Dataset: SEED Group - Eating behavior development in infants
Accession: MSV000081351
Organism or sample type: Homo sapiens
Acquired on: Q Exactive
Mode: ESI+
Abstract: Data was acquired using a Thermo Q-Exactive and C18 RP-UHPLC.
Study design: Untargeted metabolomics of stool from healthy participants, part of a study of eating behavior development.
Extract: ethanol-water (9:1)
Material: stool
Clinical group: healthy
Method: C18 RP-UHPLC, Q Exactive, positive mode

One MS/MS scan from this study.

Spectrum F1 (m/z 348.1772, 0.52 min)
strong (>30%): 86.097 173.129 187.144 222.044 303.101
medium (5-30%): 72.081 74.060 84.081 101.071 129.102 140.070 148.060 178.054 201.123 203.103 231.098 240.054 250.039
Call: C14H26N3O7+; most likely C14H25N3O7 as [M+H]+. No structure assigned. Confidence 0.96.
Assigned peaks: 72.081 = C4H10N+; 74.060 = C3H8NO+; 84.081 = C5H10N+; 86.097 = C5H12N+; 101.071 = C4H9N2O+; 129.102 = C6H13N2O+; 140.070 = C7H10NO2+; 148.060 = C5H10NO4+; 173.129 = C8H17N2O2+ (loss of C6H9NO5); 187.144 = C9H19N2O2+ (loss of C5H7NO5); 201.123 = C9H17N2O3+ (loss of C5H9NO4); 203.103 = C8H15N2O4+ (loss of C6H11NO3); 231.098 = C9H15N2O5+ (loss of C5H11NO2)
